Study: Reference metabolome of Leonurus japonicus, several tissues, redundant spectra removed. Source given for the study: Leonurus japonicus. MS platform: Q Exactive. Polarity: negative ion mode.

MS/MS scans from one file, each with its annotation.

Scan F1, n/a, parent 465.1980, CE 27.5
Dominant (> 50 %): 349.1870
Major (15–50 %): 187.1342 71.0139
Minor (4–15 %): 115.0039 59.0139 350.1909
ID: Ion formula C20H33O12-; adduct and structure open.
Peaks:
349.1870 = C16H29O8- loss of C4H4O4
187.1342 = C10H19O3-
115.0039 = C4H3O4-
71.0139 = C3H3O2-
59.0139 = C2H3O2-

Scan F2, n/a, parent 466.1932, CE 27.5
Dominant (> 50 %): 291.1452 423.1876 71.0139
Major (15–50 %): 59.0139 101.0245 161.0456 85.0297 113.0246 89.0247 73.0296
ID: Tentative composition C19H32NO12-.
Peaks:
423.1876 = C18H31O11- loss of HNCO
291.1452 = C13H23O7- loss of C6H9NO5
161.0456 = C6H9O5-
113.0246 = C5H5O3-
101.0245 = C4H5O3-
89.0247 = C3H5O3-
85.0297 = C4H5O2-
73.0296 = C3H5O2-
71.0139 = C3H3O2-
59.0139 = C2H3O2-

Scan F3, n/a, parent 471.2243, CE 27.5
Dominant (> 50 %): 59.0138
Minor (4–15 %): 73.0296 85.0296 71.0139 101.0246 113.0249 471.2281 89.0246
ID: Likely formula C23H36O10 ([M-H]-, ion C23H35O10-).
Peaks:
471.2281 = precursor
113.0249 = C5H5O3-
101.0246 = C4H5O3-
89.0246 = C3H5O3-
85.0296 = C4H5O2-
73.0296 = C3H5O2-
71.0139 = C3H3O2-
59.0138 = C2H3O2-

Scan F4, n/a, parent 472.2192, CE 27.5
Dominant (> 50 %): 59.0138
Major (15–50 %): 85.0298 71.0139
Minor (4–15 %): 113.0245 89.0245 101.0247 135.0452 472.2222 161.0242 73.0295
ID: Ion formula C22H34NO10-; adduct and structure open.
Peaks:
472.2222 = precursor
161.0242 = C9H5O3-
135.0452 = C8H7O2-
113.0245 = C5H5O3-
101.0247 = C4H5O3-
89.0245 = C3H5O3-
85.0298 = C4H5O2-
73.0295 = C3H5O2-
71.0139 = C3H3O2-
59.0138 = C2H3O2-

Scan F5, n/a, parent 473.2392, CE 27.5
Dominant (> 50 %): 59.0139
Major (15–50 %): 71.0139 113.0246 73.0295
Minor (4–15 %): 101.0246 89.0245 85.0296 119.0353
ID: Likely formula C23H38O10 ([M-H]-, ion C23H37O10-).
Peaks:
119.0353 = C4H7O4-
113.0246 = C5H5O3-
101.0246 = C4H5O3-
89.0245 = C3H5O3-
85.0296 = C4H5O2-
73.0295 = C3H5O2-
71.0139 = C3H3O2-
59.0139 = C2H3O2-

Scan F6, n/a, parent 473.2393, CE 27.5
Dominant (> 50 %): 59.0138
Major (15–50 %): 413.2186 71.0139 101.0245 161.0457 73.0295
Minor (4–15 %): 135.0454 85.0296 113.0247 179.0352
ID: Ion formula C23H37O10-; adduct and structure open. Likely class: Prenol lipids.
Peaks:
413.2186 = C21H33O8- loss of C2H4O2
179.0352 = C9H7O4-
161.0457 = C6H9O5-
135.0454 = C8H7O2-
113.0247 = C5H5O3-
101.0245 = C4H5O3-
85.0296 = C4H5O2-
73.0295 = C3H5O2-
71.0139 = C3H3O2-
59.0138 = C2H3O2-

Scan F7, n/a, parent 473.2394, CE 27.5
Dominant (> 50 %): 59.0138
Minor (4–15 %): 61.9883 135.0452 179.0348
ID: Tentative composition C23H37O10-.
Peaks:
179.0348 = C9H7O4-
135.0452 = C8H7O2-
59.0138 = C2H3O2-

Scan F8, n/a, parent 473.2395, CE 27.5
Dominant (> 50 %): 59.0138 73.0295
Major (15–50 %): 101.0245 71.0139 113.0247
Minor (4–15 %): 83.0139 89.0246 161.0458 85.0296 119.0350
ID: Likely formula C23H38O10 ([M-H]-, ion C23H37O10-). Likely class: Prenol lipids.
Peaks:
161.0458 = C6H9O5-
119.0350 = C4H7O4-
113.0247 = C5H5O3-
101.0245 = C4H5O3-
89.0246 = C3H5O3-
85.0296 = C4H5O2-
83.0139 = C4H3O2-
73.0295 = C3H5O2-
71.0139 = C3H3O2-
59.0138 = C2H3O2-

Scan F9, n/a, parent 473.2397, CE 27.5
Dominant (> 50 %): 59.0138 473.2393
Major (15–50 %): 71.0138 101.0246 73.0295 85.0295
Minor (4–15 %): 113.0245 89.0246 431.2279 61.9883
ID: Likely formula C23H38O10 ([M-H]-, ion C23H37O10-).
Peaks:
473.2393 = precursor
431.2279 = C21H35O9- loss of C2H2O
113.0245 = C5H5O3-
101.0246 = C4H5O3-
89.0246 = C3H5O3-
85.0295 = C4H5O2-
73.0295 = C3H5O2-
71.0138 = C3H3O2-
59.0138 = C2H3O2-

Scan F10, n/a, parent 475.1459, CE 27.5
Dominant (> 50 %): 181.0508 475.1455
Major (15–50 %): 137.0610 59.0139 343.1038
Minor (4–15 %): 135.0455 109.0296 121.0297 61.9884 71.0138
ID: Likely formula C20H28O13 ([M-H]-, ion C20H27O13-).
Peaks:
475.1455 = precursor
343.1038 = C15H19O9- loss of C5H8O4
181.0508 = C9H9O4-
137.0610 = C8H9O2-
135.0455 = C8H7O2-
121.0297 = C7H5O2-
109.0296 = C6H5O2-
71.0138 = C3H3O2-
59.0139 = C2H3O2-

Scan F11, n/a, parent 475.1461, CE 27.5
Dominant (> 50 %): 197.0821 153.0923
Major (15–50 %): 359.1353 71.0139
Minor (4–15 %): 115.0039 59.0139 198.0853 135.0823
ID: Likely formula C20H28O13 ([M-H]-, ion C20H27O13-). Likely class: Prenol lipids.
Peaks:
359.1353 = C16H23O9- loss of C4H4O4
197.0821 = C10H13O4-
153.0923 = C9H13O2-
135.0823 = C9H11O-
115.0039 = C4H3O4-
71.0139 = C3H3O2-
59.0139 = C2H3O2-

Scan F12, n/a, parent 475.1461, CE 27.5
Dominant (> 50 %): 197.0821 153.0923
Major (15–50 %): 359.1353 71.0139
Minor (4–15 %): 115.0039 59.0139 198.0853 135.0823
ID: Likely formula C20H28O13 ([M-H]-, ion C20H27O13-). Likely class: Prenol lipids.
Peaks:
359.1353 = C16H23O9- loss of C4H4O4
197.0821 = C10H13O4-
153.0923 = C9H13O2-
135.0823 = C9H11O-
115.0039 = C4H3O4-
71.0139 = C3H3O2-
59.0139 = C2H3O2-

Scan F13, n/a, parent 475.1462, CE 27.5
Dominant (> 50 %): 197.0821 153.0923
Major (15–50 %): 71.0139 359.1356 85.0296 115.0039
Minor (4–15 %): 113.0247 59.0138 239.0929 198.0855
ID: Ion formula C20H27O13-; adduct and structure open. Likely class: Prenol lipids.
Peaks:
359.1356 = C16H23O9- loss of C4H4O4
239.0929 = C12H15O5-
197.0821 = C10H13O4-
153.0923 = C9H13O2-
115.0039 = C4H3O4-
113.0247 = C5H5O3-
85.0296 = C4H5O2-
71.0139 = C3H3O2-
59.0138 = C2H3O2-

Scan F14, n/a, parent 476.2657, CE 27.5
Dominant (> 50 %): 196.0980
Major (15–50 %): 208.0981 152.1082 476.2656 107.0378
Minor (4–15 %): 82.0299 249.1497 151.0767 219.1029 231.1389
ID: Likely formula C26H39NO7 ([M-H]-, ion C26H38NO7-).
Peaks:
476.2656 = precursor
249.1497 = C15H21O3-
231.1389 = C15H19O2-
219.1029 = C13H15O3-
208.0981 = C11H14NO3-
196.0980 = C10H14NO3-
152.1082 = C9H14NO-
151.0767 = C9H11O2-
107.0378 = C6H5NO-•
82.0299 = C4H4NO-

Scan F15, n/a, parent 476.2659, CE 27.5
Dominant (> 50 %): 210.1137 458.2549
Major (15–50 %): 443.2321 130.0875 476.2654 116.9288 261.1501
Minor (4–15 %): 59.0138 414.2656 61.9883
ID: Ion formula C26H38NO7-; adduct and structure open.
Peaks:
476.2654 = precursor
458.2549 = C26H36NO6- loss of H2O
443.2321 = C25H33NO6-•
414.2656 = C25H36NO4- loss of CH2O3
261.1501 = C16H21O3-
210.1137 = C11H16NO3-
130.0875 = C6H12NO2-
59.0138 = C2H3O2-

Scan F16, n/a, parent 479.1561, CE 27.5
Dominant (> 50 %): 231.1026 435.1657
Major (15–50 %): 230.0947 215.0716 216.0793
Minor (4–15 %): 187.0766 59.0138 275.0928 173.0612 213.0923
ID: Likely formula C23H28O11 ([M-H]-, ion C23H27O11-).
Peaks:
435.1657 = C22H27O9- loss of CO2
275.0928 = C15H15O5-
231.1026 = C14H15O3-
230.0947 = C14H14O3-•
216.0793 = C13H12O3-•
215.0716 = C13H11O3-
213.0923 = C14H13O2-
187.0766 = C12H11O2-
173.0612 = C11H9O2-
59.0138 = C2H3O2-

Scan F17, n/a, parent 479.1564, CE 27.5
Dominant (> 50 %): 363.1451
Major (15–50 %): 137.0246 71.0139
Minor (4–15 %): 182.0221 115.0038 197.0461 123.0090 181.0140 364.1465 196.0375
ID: Likely formula C23H28O11 ([M-H]-, ion C23H27O11-).
Chance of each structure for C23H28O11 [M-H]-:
COc1cc(C(=O)OC(CC(=O)O)C(=O)O)cc(OC)c1OCC=C(C)CCC=C(C)C(=O)O (in silico), p=13%
not listed, p=87%
Peaks:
363.1451 = C19H23O7- loss of C4H4O4
197.0461 = C9H9O5-
182.0221 = C8H6O5-•
181.0140 = C8H5O5-
137.0246 = C7H5O3-
115.0038 = C4H3O4-
71.0139 = C3H3O2-

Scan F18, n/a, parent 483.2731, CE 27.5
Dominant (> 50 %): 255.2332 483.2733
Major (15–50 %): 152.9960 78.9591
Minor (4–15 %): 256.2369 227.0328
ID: Level 3: LPG 16:0 | C22H45O9P | [M-H]-. Branching and the place of the chain on the backbone are not determined.
Peaks:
483.2733 = precursor
255.2332 = C16H31O2-
227.0328 = C6H12O7P-
152.9960 = C3H6O5P-
78.9591 = O3P-

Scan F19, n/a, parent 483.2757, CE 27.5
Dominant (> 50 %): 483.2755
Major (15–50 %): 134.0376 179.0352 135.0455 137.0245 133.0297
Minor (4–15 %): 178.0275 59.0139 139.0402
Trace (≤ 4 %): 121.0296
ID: Likely formula C29H40O6 ([M-H]-, ion C29H39O6-). Likely class: Prenol lipids.
Peaks:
483.2755 = precursor
179.0352 = C9H7O4-
178.0275 = C9H6O4-•
139.0402 = C7H7O3-
137.0245 = C7H5O3-
135.0455 = C8H7O2-
134.0376 = C8H6O2-•
133.0297 = C8H5O2-
121.0296 = C7H5O2-
59.0139 = C2H3O2-

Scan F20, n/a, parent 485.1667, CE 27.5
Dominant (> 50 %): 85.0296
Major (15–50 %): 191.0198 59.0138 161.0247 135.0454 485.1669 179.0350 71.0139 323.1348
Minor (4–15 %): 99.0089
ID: Likely formula C22H30O12 ([M-H]-, ion C22H29O12-).
Peaks:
485.1669 = precursor
323.1348 = C13H23O9- loss of C9H6O3
191.0198 = C6H7O7-
179.0350 = C9H7O4-
161.0247 = C9H5O3-
135.0454 = C8H7O2-
99.0089 = C4H3O3-
85.0296 = C4H5O2-
71.0139 = C3H3O2-
59.0138 = C2H3O2-

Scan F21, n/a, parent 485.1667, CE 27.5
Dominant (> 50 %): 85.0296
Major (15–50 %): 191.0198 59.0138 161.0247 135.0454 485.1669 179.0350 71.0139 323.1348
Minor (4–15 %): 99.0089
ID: Likely formula C22H30O12 ([M-H]-, ion C22H29O12-).
Peaks:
485.1669 = precursor
323.1348 = C13H23O9- loss of C9H6O3
191.0198 = C6H7O7-
179.0350 = C9H7O4-
161.0247 = C9H5O3-
135.0454 = C8H7O2-
99.0089 = C4H3O3-
85.0296 = C4H5O2-
71.0139 = C3H3O2-
59.0138 = C2H3O2-

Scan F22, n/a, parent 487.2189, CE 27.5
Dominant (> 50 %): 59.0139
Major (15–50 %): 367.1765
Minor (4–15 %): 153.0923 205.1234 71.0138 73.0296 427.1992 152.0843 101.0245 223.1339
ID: Ion formula C23H35O11-; adduct and structure open.
Peaks:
427.1992 = C21H31O9- loss of C2H4O2
367.1765 = C19H27O7- loss of C4H8O4
223.1339 = C13H19O3-
205.1234 = C13H17O2-
153.0923 = C9H13O2-
101.0245 = C4H5O3-
73.0296 = C3H5O2-
71.0138 = C3H3O2-
59.0139 = C2H3O2-

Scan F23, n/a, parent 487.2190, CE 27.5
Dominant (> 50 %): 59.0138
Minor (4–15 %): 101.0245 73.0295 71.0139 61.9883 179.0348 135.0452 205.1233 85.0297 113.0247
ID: Tentative composition C23H35O11-.
Peaks:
205.1233 = C13H17O2-
179.0348 = C9H7O4-
135.0452 = C8H7O2-
113.0247 = C5H5O3-
101.0245 = C4H5O3-
85.0297 = C4H5O2-
73.0295 = C3H5O2-
71.0139 = C3H3O2-
59.0138 = C2H3O2-

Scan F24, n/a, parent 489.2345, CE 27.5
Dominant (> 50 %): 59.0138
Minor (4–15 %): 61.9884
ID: Ion formula C23H37O11-; adduct and structure open.
Peaks:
59.0138 = C2H3O2-

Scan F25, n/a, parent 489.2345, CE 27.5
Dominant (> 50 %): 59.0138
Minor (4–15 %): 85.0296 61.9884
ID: Ion formula C23H37O11-; adduct and structure open.
Peaks:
85.0296 = C4H5O2-
59.0138 = C2H3O2-

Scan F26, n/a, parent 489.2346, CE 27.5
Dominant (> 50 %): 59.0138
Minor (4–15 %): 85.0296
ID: Ion formula C23H37O11-; adduct and structure open.
Peaks:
85.0296 = C4H5O2-
59.0138 = C2H3O2-

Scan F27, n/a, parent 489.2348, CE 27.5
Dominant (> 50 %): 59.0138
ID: Ion formula C23H37O11-; adduct and structure open.
Peaks:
59.0138 = C2H3O2-

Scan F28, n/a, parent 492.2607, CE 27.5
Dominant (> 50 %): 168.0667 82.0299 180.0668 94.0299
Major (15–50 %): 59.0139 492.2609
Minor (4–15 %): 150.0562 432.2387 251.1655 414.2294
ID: Tentative composition C26H38NO8-.
Peaks:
492.2609 = precursor
432.2387 = C24H34NO6- loss of C2H4O2
414.2294 = C24H32NO5- loss of C2H6O3
251.1655 = C15H23O3-
180.0668 = C9H10NO3-
168.0667 = C8H10NO3-
150.0562 = C8H8NO2-
94.0299 = C5H4NO-
82.0299 = C4H4NO-
59.0139 = C2H3O2-

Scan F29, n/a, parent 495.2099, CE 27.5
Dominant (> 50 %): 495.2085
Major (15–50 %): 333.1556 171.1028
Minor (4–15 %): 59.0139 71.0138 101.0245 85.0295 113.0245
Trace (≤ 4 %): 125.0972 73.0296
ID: Likely formula C21H36O13 ([M-H]-, ion C21H35O13-).
Peaks:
495.2085 = precursor
333.1556 = C15H25O8- loss of C6H10O5
171.1028 = C9H15O3-
125.0972 = C8H13O-
113.0245 = C5H5O3-
101.0245 = C4H5O3-
85.0295 = C4H5O2-
73.0296 = C3H5O2-
71.0138 = C3H3O2-
59.0139 = C2H3O2-

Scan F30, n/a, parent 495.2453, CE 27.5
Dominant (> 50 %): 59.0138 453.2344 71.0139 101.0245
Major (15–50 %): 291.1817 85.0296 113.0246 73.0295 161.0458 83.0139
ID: Ion formula C22H39O12-; adduct and structure open.
Peaks:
453.2344 = C20H37O11- loss of C2H2O
291.1817 = C14H27O6-
161.0458 = C6H9O5-
113.0246 = C5H5O3-
101.0245 = C4H5O3-
85.0296 = C4H5O2-
83.0139 = C4H3O2-
73.0295 = C3H5O2-
71.0139 = C3H3O2-
59.0138 = C2H3O2-

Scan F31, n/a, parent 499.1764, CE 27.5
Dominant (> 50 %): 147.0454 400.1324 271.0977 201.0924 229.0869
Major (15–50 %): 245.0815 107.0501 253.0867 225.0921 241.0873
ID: Ion formula C30H27O7-; adduct and structure open.
Peaks:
400.1324 = C25H20O5-•
271.0977 = C16H15O4-
253.0867 = C16H13O3-
245.0815 = C14H13O4-
241.0873 = C15H13O3-
229.0869 = C14H13O3-
225.0921 = C15H13O2-
201.0924 = C13H13O2-
147.0454 = C9H7O2-
107.0501 = C7H7O-

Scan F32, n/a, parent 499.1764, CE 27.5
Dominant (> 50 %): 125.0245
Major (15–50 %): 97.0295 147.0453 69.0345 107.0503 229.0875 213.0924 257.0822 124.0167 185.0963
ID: Ion formula C30H27O7-; adduct and structure open.
Peaks:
257.0822 = C15H13O4-
229.0875 = C14H13O3-
213.0924 = C14H13O2-
147.0453 = C9H7O2-
125.0245 = C6H5O3-
124.0167 = C6H4O3-•
107.0503 = C7H7O-
97.0295 = C5H5O2-
69.0345 = C4H5O-

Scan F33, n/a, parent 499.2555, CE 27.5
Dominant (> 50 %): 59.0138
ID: Best formula C25H40O10 as [M-H]-; not identified further.
Peaks:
59.0138 = C2H3O2-

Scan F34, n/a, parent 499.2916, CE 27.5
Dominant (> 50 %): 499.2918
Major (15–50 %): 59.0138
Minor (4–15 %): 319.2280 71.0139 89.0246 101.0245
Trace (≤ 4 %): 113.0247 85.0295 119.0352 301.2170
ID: Likely formula C26H44O9 ([M-H]-, ion C26H43O9-). Likely class: Prenol lipids.
Peaks:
499.2918 = precursor
319.2280 = C20H31O3- loss of C6H12O6
301.2170 = C20H29O2- loss of C6H14O7
119.0352 = C4H7O4-
113.0247 = C5H5O3-
101.0245 = C4H5O3-
89.0246 = C3H5O3-
85.0295 = C4H5O2-
71.0139 = C3H3O2-
59.0138 = C2H3O2-

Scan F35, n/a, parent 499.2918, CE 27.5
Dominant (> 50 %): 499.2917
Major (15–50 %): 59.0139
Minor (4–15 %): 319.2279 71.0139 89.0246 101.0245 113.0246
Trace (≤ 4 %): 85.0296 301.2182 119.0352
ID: Likely formula C26H44O9 ([M-H]-, ion C26H43O9-). Likely class: Prenol lipids.
Peaks:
499.2917 = precursor
319.2279 = C20H31O3- loss of C6H12O6
301.2182 = C20H29O2- loss of C6H14O7
119.0352 = C4H7O4-
113.0246 = C5H5O3-
101.0245 = C4H5O3-
89.0246 = C3H5O3-
85.0296 = C4H5O2-
71.0139 = C3H3O2-
59.0139 = C2H3O2-

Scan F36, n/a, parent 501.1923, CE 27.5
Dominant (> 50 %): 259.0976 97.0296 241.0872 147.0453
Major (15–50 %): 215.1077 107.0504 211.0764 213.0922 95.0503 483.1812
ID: Ion formula C30H29O7-; adduct and structure open.
Peaks:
483.1812 = C30H27O6- loss of H2O
259.0976 = C15H15O4-
241.0872 = C15H13O3-
215.1077 = C14H15O2-
213.0922 = C14H13O2-
211.0764 = C14H11O2-
147.0453 = C9H7O2-
107.0504 = C7H7O-
97.0296 = C5H5O2-
95.0503 = C6H7O-

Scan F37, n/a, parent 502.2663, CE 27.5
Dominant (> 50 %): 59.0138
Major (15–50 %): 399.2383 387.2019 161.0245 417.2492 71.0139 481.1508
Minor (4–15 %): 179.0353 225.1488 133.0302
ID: Ion formula C24H40NO10-; adduct and structure open.
Peaks:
417.2492 = C21H37O8- loss of C3H3NO2
399.2383 = C21H35O7- loss of C3H5NO3
387.2019 = C19H31O8- loss of C5H9NO2
179.0353 = C9H7O4-
161.0245 = C9H5O3-
133.0302 = C8H5O2-
71.0139 = C3H3O2-
59.0138 = C2H3O2-

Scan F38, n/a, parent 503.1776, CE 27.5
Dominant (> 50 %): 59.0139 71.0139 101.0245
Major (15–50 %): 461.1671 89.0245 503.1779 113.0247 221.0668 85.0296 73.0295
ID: Ion formula C22H31O13-; adduct and structure open.
Peaks:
503.1779 = precursor
461.1671 = C20H29O12- loss of C2H2O
221.0668 = C8H13O7-
113.0247 = C5H5O3-
101.0245 = C4H5O3-
89.0245 = C3H5O3-
85.0296 = C4H5O2-
73.0295 = C3H5O2-
71.0139 = C3H3O2-
59.0139 = C2H3O2-
